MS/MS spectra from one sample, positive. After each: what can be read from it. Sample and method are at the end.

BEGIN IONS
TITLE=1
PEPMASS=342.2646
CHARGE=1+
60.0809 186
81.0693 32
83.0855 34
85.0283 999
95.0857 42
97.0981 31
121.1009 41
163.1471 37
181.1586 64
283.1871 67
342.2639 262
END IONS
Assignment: Composition C19H36NO4+; not identified further.
Assigned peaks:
- 342.2639 C19H36NO4+ (precursor)
- 181.1586 C12H21O+
- 121.1009 C9H13+
- 95.0857 C7H11+
- 85.0283 C4H5O2+
- 60.0809 C3H10N+

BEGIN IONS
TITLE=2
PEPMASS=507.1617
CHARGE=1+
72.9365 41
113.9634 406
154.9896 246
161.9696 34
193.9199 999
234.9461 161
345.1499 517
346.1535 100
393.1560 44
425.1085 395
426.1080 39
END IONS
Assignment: Unassigned.

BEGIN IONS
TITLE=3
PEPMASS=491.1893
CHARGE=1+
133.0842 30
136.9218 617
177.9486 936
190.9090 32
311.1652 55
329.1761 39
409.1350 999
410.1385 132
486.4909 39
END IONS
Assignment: No annotation.

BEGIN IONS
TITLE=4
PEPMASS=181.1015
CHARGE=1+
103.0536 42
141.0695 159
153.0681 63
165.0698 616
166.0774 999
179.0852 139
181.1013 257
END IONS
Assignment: Composition C14H13+; not identified further.
Assigned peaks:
- 181.1013 C14H13+ (precursor)
- 166.0774 C13H10+•
- 165.0698 C13H9+ (loss of CH4)
- 141.0695 C11H9+ (loss of C3H4)
- 103.0536 C8H7+ (loss of C6H6)

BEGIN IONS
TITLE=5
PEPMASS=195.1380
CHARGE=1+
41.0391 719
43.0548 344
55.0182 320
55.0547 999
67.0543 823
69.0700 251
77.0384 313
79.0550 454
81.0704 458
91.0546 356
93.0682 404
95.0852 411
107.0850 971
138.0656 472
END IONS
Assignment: Composition C12H19O2+; not identified further.
Assigned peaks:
- 107.0850 C8H11+ (loss of C4H8O2)
- 95.0852 C7H11+
- 91.0546 C7H7+
- 81.0704 C6H9+
- 79.0550 C6H7+
- 77.0384 C6H5+
- 69.0700 C5H9+
- 67.0543 C5H7+
- 55.0547 C4H7+
- 55.0182 C3H3O+
- 43.0548 C3H7+
- 41.0391 C3H5+

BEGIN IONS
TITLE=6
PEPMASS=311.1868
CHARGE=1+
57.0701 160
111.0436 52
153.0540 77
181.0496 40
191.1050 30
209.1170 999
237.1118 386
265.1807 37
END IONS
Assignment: [M+Na]+ of pranolium (C18H26NO2); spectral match. CC(C)[N+](C)(C)CC(O)COc1cccc2ccccc12 Stereochemistry is not determined.
Assigned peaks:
- 237.1118 C14H16NNaO+•
- 209.1170 C13H16NNa+•
- 191.1050 C10H16NaO2+
- 111.0436 C6H7O2+
- 57.0701 C4H9+

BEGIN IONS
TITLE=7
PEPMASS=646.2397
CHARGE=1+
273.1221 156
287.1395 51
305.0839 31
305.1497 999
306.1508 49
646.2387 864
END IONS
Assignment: Unassigned.

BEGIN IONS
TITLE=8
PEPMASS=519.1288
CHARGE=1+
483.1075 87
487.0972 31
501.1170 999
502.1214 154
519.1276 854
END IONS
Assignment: Precursor ion composition C19H17F2N10O6+; no structure assigned.
Assigned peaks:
- 519.1276 C19H17F2N10O6+ (precursor)
- 501.1170 C19H15F2N10O5+ (loss of H2O)
- 483.1075 C19H13F2N10O4+ (loss of 2 H2O)

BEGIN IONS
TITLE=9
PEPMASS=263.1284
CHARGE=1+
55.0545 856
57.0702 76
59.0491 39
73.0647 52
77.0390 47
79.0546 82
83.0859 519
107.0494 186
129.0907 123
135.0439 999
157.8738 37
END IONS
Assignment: Composition C15H19O4+; not identified further.
Assigned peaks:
- 135.0439 C8H7O2+
- 129.0907 C7H13O2+
- 107.0494 C7H7O+
- 83.0859 C6H11+
- 79.0546 C6H7+
- 77.0390 C6H5+
- 73.0647 C4H9O+
- 57.0702 C4H9+
- 55.0545 C4H7+

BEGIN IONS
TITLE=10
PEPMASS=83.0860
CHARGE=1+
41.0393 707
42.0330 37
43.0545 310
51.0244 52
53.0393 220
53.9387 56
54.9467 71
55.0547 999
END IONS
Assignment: Composition C6H11+; not identified further.
Assigned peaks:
- 55.0547 C4H7+ (loss of C2H4)
- 53.0393 C4H5+ (loss of C2H6)
- 43.0545 C3H7+ (loss of C3H4)
- 41.0393 C3H5+ (loss of C3H6)

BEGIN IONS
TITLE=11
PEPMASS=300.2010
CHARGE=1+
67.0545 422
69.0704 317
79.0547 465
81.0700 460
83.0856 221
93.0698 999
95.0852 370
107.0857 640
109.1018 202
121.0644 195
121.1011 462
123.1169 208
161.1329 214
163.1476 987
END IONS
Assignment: Composition C16H30NO2S+; not identified further.
Assigned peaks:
- 163.1476 C12H19+
- 161.1329 C12H17+
- 123.1169 C9H15+
- 121.1011 C9H13+
- 121.0644 C8H9O+
- 109.1018 C8H13+
- 107.0857 C8H11+
- 95.0852 C7H11+
- 93.0698 C7H9+
- 83.0856 C6H11+
- 81.0700 C6H9+
- 79.0547 C6H7+
- 69.0704 C5H9+
- 67.0545 C5H7+

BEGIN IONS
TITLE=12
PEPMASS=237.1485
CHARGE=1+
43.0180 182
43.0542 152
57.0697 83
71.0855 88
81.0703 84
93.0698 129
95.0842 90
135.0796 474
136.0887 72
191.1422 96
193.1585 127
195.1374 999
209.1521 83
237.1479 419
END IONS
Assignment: Composition C14H21O3+; not identified further.
Assigned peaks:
- 237.1479 C14H21O3+ (precursor)
- 195.1374 C12H19O2+ (loss of C2H2O)
- 193.1585 C13H21O+ (loss of CO2)
- 191.1422 C13H19O+ (loss of CH2O2)
- 135.0796 C9H11O+
- 93.0698 C7H9+
- 81.0703 C6H9+
- 71.0855 C5H11+
- 57.0697 C4H9+
- 43.0542 C3H7+
- 43.0180 C2H3O+
Ranked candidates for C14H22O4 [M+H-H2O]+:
- CCCCCc1oc(C(O)CC(=O)O)c(C)c1C (in silico) (0.13)
- CCCCCc1oc(CCC(=O)O)c(CO)c1C (in silico) (0.03)
- not listed (0.84)

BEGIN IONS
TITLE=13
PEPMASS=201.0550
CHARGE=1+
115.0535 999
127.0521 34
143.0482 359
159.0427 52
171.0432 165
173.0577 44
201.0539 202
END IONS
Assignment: Composition C12H9O3+; not identified further.
Assigned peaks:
- 201.0539 C12H9O3+ (precursor)
- 171.0432 C11H7O2+ (loss of CH2O)
- 143.0482 C10H7O+ (loss of C2H2O2)
- 115.0535 C9H7+ (loss of C3H2O3)
Ranked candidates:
- Piperic Acid, O=C(O)C=CC=Cc1ccc2c(c1)OCO2 as [M+H-H2O]+ (0.30)
- 4-(1,3-benzodioxol-5-ylmethylidene)cyclobut-2-en-1-one, O=C1C=CC1=Cc1ccc2c(c1)OCO2 as [M+H]+ (0.03)
- not listed (0.67)

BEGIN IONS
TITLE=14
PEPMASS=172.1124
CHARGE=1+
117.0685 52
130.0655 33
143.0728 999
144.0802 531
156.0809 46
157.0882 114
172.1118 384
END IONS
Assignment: Likely formula C12H13N ([M+H]+, ion C12H14N+).
Assigned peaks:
- 172.1118 C12H14N+ (precursor)
- 157.0882 C11H11N+•
- 156.0809 C11H10N+ (loss of CH4)
- 144.0802 C10H10N+ (loss of C2H4)
- 143.0728 C10H9N+•
Ranked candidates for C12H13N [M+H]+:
- CCc1c[nH]cc1-c1ccccc1 (in silico) (0.15)
- N-ethylnaphthalen-1-amine, CCNc1cccc2ccccc12 (0.14)
- N-ethylnaphthalen-2-amine, CCNc1ccc2ccccc2c1 (0.09)
- not listed (0.62)

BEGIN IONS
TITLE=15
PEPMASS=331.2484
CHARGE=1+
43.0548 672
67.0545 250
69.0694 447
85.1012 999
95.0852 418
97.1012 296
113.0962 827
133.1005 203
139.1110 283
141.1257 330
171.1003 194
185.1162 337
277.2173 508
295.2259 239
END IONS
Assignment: Likely formula C18H34O5 ([M+H]+, ion C18H35O5+).
Assigned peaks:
- 295.2259 C18H31O3+ (loss of 2 H2O)
- 185.1162 C10H17O3+
- 139.1110 C9H15O+
- 133.1005 C10H13+
- 113.0962 C7H13O+
- 97.1012 C7H13+
- 95.0852 C7H11+
- 85.1012 C6H13+
- 69.0694 C5H9+
- 67.0545 C5H7+
- 43.0548 C3H7+

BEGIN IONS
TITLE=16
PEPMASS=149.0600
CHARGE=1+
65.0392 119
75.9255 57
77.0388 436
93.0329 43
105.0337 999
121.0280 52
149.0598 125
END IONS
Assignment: Composition C9H9O2+; not identified further.
Assigned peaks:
- 149.0598 C9H9O2+ (precursor)
- 121.0280 C7H5O2+ (loss of C2H4)
- 105.0337 C7H5O+ (loss of C2H4O)
- 93.0329 C6H5O+ (loss of C3H4O)
- 77.0388 C6H5+ (loss of C3H4O2)
- 65.0392 C5H5+ (loss of C4H4O2)
Ranked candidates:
- 2-Hydroxyethyl benzoate, O=C(OCCO)c1ccccc1 as [M+H-H2O]+ (0.39)
- 2-phenyl-1,3-dioxolan-2-ol, OC1(c2ccccc2)OCCO1 as [M+H-H2O]+ (0.06)
- Vinyl benzoate, C=COC(=O)c1ccccc1 as [M+H]+ (0.06)
- Cinnamic acid, O=C(O)C=Cc1ccccc1 as [M+H]+ (0.04)
- not listed (0.45)

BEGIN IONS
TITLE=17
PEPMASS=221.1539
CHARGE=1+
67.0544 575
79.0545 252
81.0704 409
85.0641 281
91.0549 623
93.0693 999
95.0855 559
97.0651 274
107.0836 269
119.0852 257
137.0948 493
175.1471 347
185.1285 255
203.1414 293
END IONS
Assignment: Composition C14H21O2+; not identified further.
Assigned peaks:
- 175.1471 C13H19+ (loss of CH2O2)
- 119.0852 C9H11+
- 97.0651 C6H9O+
- 95.0855 C7H11+
- 93.0693 C7H9+
- 91.0549 C7H7+
- 85.0641 C5H9O+
- 81.0704 C6H9+
- 79.0545 C6H7+
- 67.0544 C5H7+

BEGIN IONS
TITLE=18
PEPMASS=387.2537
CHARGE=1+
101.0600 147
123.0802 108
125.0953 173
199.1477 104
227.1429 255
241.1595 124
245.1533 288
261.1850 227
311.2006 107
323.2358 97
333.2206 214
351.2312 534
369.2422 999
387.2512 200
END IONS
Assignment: Composition C24H35O4+; not identified further.
Assigned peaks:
- 387.2512 C24H35O4+ (precursor)
- 369.2422 C24H33O3+ (loss of H2O)
- 351.2312 C24H31O2+ (loss of 2 H2O)
- 333.2206 C24H29O+ (loss of 3 H2O)
- 323.2358 C23H31O+ (loss of CH2O2 + H2O)
- 311.2006 C21H27O2+ (loss of C3H8O2)
- 261.1850 C17H25O2+
- 245.1533 C16H21O2+
- 227.1429 C16H19O+
- 199.1477 C15H19+
- 125.0953 C8H13O+
- 123.0802 C8H11O+
- 101.0600 C5H9O2+

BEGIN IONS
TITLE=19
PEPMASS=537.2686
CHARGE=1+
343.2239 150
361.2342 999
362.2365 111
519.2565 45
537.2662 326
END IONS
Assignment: Likely formula C26H42O10 ([M+Na]+, ion C26H42NaO10+).
Assigned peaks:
- 537.2662 C26H42NaO10+ (precursor)
- 519.2565 C26H40NaO9+ (loss of H2O)
- 361.2342 C20H34NaO4+
- 343.2239 C20H32NaO3+

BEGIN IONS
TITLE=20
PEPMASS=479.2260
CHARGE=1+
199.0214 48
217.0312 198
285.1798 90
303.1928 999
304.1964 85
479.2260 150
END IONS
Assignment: Likely formula C23H36O9 ([M+Na]+, ion C23H36NaO9+).
Assigned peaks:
- 479.2260 C23H36NaO9+ (precursor)
- 303.1928 C17H28NaO3+
- 217.0312 C6H10NaO7+
- 199.0214 C6H8NaO6+

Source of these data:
Organism or sample type: Homo sapiens
MS platform: 6545 Q-TOF LC/MS
Study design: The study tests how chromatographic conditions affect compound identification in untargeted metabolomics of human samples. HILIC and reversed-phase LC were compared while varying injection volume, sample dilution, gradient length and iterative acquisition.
Dose: 20 uL injection
Project: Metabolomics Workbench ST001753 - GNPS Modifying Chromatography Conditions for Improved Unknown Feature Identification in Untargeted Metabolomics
